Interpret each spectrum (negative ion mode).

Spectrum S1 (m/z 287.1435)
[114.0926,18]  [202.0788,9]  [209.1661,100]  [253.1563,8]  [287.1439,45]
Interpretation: Ion C13H23N2O3S-, likely [M-H]- of C13H24N2O3S; structure open. Class: Carboxylic acids and derivatives.
Peak formulas, by exact mass: 114.0926 = C6H12NO- loss of C7H11NO2S; 209.1661 = C12H21N2O- loss of CH2O2S; 253.1563 = C13H21N2O3- loss of H2S; 287.1439 = C13H23N2O3S- (precursor)

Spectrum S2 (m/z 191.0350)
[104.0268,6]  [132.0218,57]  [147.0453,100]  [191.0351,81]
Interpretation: Ion C10H7O4-, likely [M-H]- of C10H8O4; structure open.
Peak formulas, by exact mass: 147.0453 = C9H7O2- loss of CO2; 191.0351 = C10H7O4- (precursor)

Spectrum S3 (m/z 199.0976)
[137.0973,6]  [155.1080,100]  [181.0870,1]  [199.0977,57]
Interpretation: Ion C10H15O4-, likely [M-H]- of C10H16O4; structure open.
Peak formulas, by exact mass: 137.0973 = C9H13O- loss of CH2O3; 155.1080 = C9H15O2- loss of CO2; 199.0977 = C10H15O4- (precursor)
Possible structures for C10H16O4 [M-H]- (probability): 2,7-dimethyloct-4-enedioic acid, CC(CC=CCC(C)C(=O)O)C(=O)O 11%; 2,6R-Dimethyl-2E-octen-1,8-dioic acid, CC(=CCCC(C)CC(=O)O)C(=O)O 7%; other 82%

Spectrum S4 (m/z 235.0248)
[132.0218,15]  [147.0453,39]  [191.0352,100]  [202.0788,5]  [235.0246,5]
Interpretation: Ion C11H7O6-, likely [M-H]- of C11H8O6; structure open.
Peak formulas, by exact mass: 147.0453 = C9H7O2- loss of C2O4; 191.0352 = C10H7O4- loss of CO2; 235.0246 = C11H7O6- (precursor)

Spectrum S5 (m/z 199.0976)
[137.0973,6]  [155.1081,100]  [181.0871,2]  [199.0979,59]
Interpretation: Ion C10H15O4-, likely [M-H]- of C10H16O4; structure open.
Peak formulas, by exact mass: 137.0973 = C9H13O- loss of CH2O3; 155.1081 = C9H15O2- loss of CO2; 199.0979 = C10H15O4- (precursor)
Possible structures for C10H16O4 [M-H]- (probability): 2,7-dimethyloct-4-enedioic acid, CC(CC=CCC(C)C(=O)O)C(=O)O 11%; 2,6R-Dimethyl-2E-octen-1,8-dioic acid, CC(=CCCC(C)CC(=O)O)C(=O)O 7%; other 82%

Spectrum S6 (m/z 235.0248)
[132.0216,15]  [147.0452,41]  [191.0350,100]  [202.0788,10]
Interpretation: Ion C11H7O6-, likely [M-H]- of C11H8O6; structure open.
Peak formulas, by exact mass: 147.0452 = C9H7O2- loss of C2O4; 191.0350 = C10H7O4- loss of CO2

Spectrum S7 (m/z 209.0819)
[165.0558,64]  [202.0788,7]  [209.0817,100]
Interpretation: Ion C11H13O4-, likely [M-H]- of C11H14O4; structure open.
Peak formulas, by exact mass: 165.0558 = C9H9O3- loss of C2H4O; 209.0817 = C11H13O4- (precursor)

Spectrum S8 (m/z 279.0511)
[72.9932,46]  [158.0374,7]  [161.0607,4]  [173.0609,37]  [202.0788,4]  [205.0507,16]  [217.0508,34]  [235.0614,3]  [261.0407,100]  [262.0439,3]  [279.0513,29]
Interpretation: Composition C13H11O7-; not identified further.
Peak formulas, by exact mass: 72.9932 = C2HO3-; 161.0607 = C10H9O2- loss of C3H2O5; 173.0609 = C11H9O2- loss of C2H2O5; 205.0507 = C11H9O4- loss of C2H2O3; 217.0508 = C12H9O4- loss of CH2O3; 261.0407 = C13H9O6- loss of H2O; 279.0513 = C13H11O7- (precursor)

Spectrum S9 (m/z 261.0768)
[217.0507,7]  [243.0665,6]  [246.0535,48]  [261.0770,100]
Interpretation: Ion C14H13O5-, likely [M-H]- of C14H14O5; structure open.
Peak formulas, by exact mass: 217.0507 = C12H9O4- loss of C2H4O; 243.0665 = C14H11O4- loss of H2O; 246.0535 = C13H10O5-•; 261.0770 = C14H13O5- (precursor)
Possible structures for C14H14O5 [M-H]- (probability): CCc1c(OC)cc2c(c1O)C(=O)C=C(OC)C2=O 11%; COc1c(O)c(O)cc2c3c(oc12)CC(C)CC3=O 5%; other 84%

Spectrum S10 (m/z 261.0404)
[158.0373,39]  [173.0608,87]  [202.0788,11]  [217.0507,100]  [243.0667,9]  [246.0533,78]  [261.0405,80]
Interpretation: Ion C13H9O6-, likely [M-H]- of C13H10O6; structure open.
Peak formulas, by exact mass: 158.0373 = C10H6O2-•; 173.0608 = C11H9O2- loss of C2O4; 217.0507 = C12H9O4- loss of CO2; 261.0405 = C13H9O6- (precursor)
Possible structures for C13H10O6 [M-H]- (probability): 2-(4-methoxyphenyl)furan-3,4-dicarboxylic acid, COc1ccc(-c2occ(C(=O)O)c2C(=O)O)cc1 44%; other 56%

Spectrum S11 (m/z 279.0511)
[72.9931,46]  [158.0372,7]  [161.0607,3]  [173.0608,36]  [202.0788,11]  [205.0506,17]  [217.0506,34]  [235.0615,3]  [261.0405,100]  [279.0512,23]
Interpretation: Composition C13H11O7-; not identified further.
Peak formulas, by exact mass: 72.9931 = C2HO3-; 173.0608 = C11H9O2- loss of C2H2O5; 205.0506 = C11H9O4- loss of C2H2O3; 217.0506 = C12H9O4- loss of CH2O3; 261.0405 = C13H9O6- loss of H2O; 279.0512 = C13H11O7- (precursor)

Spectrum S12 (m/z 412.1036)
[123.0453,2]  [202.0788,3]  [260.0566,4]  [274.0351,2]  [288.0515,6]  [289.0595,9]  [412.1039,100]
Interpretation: Ion C21H18NO8-, likely [M-H]- of C21H19NO8; structure open.
Peak formulas, by exact mass: 123.0453 = C7H7O2-; 260.0566 = C13H10NO5- loss of C8H8O3; 274.0351 = C13H8NO6- loss of C8H10O2; 288.0515 = C14H10NO6- loss of C7H8O2; 289.0595 = C14H11NO6-•; 412.1039 = C21H18NO8- (precursor)

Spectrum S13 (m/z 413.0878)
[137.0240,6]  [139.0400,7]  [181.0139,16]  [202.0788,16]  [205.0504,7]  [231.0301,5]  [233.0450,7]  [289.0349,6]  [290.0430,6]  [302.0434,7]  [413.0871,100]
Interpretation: Ion C21H17O9-, likely [M-H]- of C21H18O9; structure open.
Peak formulas, by exact mass: 137.0240 = C7H5O3-; 139.0400 = C7H7O3-; 181.0139 = C8H5O5-; 205.0504 = C11H9O4-; 231.0301 = C12H7O5- loss of C9H10O4; 233.0450 = C12H9O5- loss of C9H8O4; 289.0349 = C14H9O7- loss of C7H8O2; 290.0430 = C14H10O7-•; 302.0434 = C15H10O7-•; 413.0871 = C21H17O9- (precursor)

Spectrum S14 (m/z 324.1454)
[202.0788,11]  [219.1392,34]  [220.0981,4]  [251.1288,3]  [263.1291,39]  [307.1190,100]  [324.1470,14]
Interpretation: Best ion formula, uncertain: C16H22NO6-.
Peak formulas, by exact mass: 219.1392 = C14H19O2- loss of C2H3NO4; 263.1291 = C15H19O4- loss of CH3NO2; 307.1190 = C16H19O6- loss of NH3; 324.1470 = C16H22NO6- (precursor)

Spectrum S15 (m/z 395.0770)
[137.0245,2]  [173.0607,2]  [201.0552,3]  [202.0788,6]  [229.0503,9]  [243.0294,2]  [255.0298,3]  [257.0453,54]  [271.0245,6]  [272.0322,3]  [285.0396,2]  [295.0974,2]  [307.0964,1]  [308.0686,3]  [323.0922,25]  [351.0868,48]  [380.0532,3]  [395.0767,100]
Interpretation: Composition C21H15O8-; not identified further.
Peak formulas, by exact mass: 173.0607 = C11H9O2-; 201.0552 = C12H9O3- loss of C9H6O5; 229.0503 = C13H9O4- loss of C8H6O4; 243.0294 = C13H7O5- loss of C8H8O3; 257.0453 = C14H9O5- loss of C7H6O3; 295.0974 = C18H15O4- loss of C3O4; 323.0922 = C19H15O5- loss of C2O3; 351.0868 = C20H15O6- loss of CO2; 395.0767 = C21H15O8- (precursor)

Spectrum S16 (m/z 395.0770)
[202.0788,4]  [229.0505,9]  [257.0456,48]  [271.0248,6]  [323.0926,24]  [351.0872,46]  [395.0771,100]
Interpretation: Composition C21H15O8-; not identified further.
Peak formulas, by exact mass: 229.0505 = C13H9O4- loss of C8H6O4; 257.0456 = C14H9O5- loss of C7H6O3; 323.0926 = C19H15O5- loss of C2O3; 351.0872 = C20H15O6- loss of CO2; 395.0771 = C21H15O8- (precursor)

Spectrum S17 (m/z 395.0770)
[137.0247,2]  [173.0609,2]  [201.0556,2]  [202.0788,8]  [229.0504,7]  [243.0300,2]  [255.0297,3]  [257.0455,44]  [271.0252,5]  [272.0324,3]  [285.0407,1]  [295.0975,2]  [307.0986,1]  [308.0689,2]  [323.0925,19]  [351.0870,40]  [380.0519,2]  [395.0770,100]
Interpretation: Composition C21H15O8-; not identified further.
Peak formulas, by exact mass: 201.0556 = C12H9O3- loss of C9H6O5; 229.0504 = C13H9O4- loss of C8H6O4; 243.0300 = C13H7O5- loss of C8H8O3; 257.0455 = C14H9O5- loss of C7H6O3; 295.0975 = C18H15O4- loss of C3O4; 323.0925 = C19H15O5- loss of C2O3; 351.0870 = C20H15O6- loss of CO2; 395.0770 = C21H15O8- (precursor)

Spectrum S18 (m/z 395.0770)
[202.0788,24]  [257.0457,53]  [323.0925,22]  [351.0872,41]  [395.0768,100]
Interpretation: Ion C21H15O8-, likely [M-H]- of C21H16O8; structure open.
Peak formulas, by exact mass: 257.0457 = C14H9O5- loss of C7H6O3; 323.0925 = C19H15O5- loss of C2O3; 351.0872 = C20H15O6- loss of CO2; 395.0768 = C21H15O8- (precursor)
Possible structures for C21H16O8 [M-H]- (probability): CC1=CC(=O)C2(O)C(=O)C3=C(O)C(=O)C4=C(Oc5c(O)cc(C)cc5O4)C3(C)C12 10%; CC1=CC(=O)C2(O)C(=O)C3=C(O)C(=O)C4=C(Oc5cc(C)cc(O)c5O4)C3(C)C12 7%; other 83%

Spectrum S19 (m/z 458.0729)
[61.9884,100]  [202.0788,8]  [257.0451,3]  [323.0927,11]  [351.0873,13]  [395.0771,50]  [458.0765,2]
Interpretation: The ion is best explained as C21H16NO11-.
Peak formulas, by exact mass: 323.0927 = C19H15O5- loss of C2HNO6; 351.0873 = C20H15O6- loss of CHNO5; 458.0765 = C21H16NO11- (precursor)

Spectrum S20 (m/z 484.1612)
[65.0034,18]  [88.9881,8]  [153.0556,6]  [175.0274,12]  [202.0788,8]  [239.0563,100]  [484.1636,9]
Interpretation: Best formula C25H27NO9 as [M-H]-; not identified further.
Peak formulas, by exact mass: 65.0034 = C4HO-; 88.9881 = C2HO4-; 153.0556 = C8H9O3-; 175.0274 = C9H5NO3-•; 239.0563 = C11H11O6-; 484.1636 = C25H26NO9- (precursor)

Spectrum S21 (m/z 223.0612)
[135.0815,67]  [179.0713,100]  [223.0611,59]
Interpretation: Ion C11H11O5-, likely [M-H]- of C11H12O5; structure open.
Peak formulas, by exact mass: 135.0815 = C9H11O- loss of C2O4; 179.0713 = C10H11O3- loss of CO2; 223.0611 = C11H11O5- (precursor)

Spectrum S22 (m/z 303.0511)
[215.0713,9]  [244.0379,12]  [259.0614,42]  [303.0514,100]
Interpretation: Ion C15H11O7-, likely [M-H]- of C15H12O7; structure open.
Peak formulas, by exact mass: 215.0713 = C13H11O3- loss of C2O4; 244.0379 = C13H8O5-•; 259.0614 = C14H11O5- loss of CO2; 303.0514 = C15H11O7- (precursor)

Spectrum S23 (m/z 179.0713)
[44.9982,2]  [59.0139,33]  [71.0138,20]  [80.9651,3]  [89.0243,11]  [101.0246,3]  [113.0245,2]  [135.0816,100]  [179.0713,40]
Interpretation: Composition C10H11O3-; not identified further.
Peak formulas, by exact mass: 59.0139 = C2H3O2- loss of C8H8O; 71.0138 = C3H3O2- loss of C7H8O; 89.0243 = C3H5O3- loss of C7H6; 135.0816 = C9H11O- loss of CO2; 179.0713 = C10H11O3- (precursor)

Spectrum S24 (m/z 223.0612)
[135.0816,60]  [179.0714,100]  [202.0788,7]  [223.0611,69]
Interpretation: Ion C11H11O5-, likely [M-H]- of C11H12O5; structure open.
Peak formulas, by exact mass: 135.0816 = C9H11O- loss of C2O4; 179.0714 = C10H11O3- loss of CO2; 223.0611 = C11H11O5- (precursor)

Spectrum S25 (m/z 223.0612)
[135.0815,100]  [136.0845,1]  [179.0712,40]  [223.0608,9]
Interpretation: Ion C11H11O5-, likely [M-H]- of C11H12O5; structure open.
Peak formulas, by exact mass: 135.0815 = C9H11O- loss of C2O4; 179.0712 = C10H11O3- loss of CO2; 223.0608 = C11H11O5- (precursor)
Possible structures for C11H12O5 [M-H]- (probability): 4-(carboxymethyl)-2-ethoxybenzoic acid, CCOc1cc(CC(=O)O)ccc1C(=O)O 14%; 4-hydroxy-5-propan-2-ylbenzene-1,3-dicarboxylic acid, CC(C)c1cc(C(=O)O)cc(C(=O)O)c1O 4%; other 82%

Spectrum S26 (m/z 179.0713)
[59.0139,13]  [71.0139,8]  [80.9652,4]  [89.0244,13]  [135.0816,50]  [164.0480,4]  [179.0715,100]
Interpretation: Composition C10H11O3-; not identified further.
Peak formulas, by exact mass: 59.0139 = C2H3O2- loss of C8H8O; 71.0139 = C3H3O2- loss of C7H8O; 89.0244 = C3H5O3- loss of C7H6; 135.0816 = C9H11O- loss of CO2; 179.0715 = C10H11O3- (precursor)

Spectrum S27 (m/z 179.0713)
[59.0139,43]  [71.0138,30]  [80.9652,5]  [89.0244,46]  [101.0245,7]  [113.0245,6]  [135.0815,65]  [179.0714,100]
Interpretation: Composition C10H11O3-; not identified further.
Peak formulas, by exact mass: 59.0139 = C2H3O2- loss of C8H8O; 71.0138 = C3H3O2- loss of C7H8O; 89.0244 = C3H5O3- loss of C7H6; 101.0245 = C4H5O3- loss of C6H6; 113.0245 = C5H5O3- loss of C5H6; 135.0815 = C9H11O- loss of CO2; 179.0714 = C10H11O3- (precursor)

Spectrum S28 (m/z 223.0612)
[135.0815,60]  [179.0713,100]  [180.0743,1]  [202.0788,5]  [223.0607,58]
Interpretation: Ion C11H11O5-, likely [M-H]- of C11H12O5; structure open.
Peak formulas, by exact mass: 135.0815 = C9H11O- loss of C2O4; 179.0713 = C10H11O3- loss of CO2; 223.0607 = C11H11O5- (precursor)

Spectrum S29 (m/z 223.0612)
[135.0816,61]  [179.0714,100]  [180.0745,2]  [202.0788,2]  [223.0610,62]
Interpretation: Ion C11H11O5-, likely [M-H]- of C11H12O5; structure open.
Peak formulas, by exact mass: 135.0816 = C9H11O- loss of C2O4; 179.0714 = C10H11O3- loss of CO2; 223.0610 = C11H11O5- (precursor)
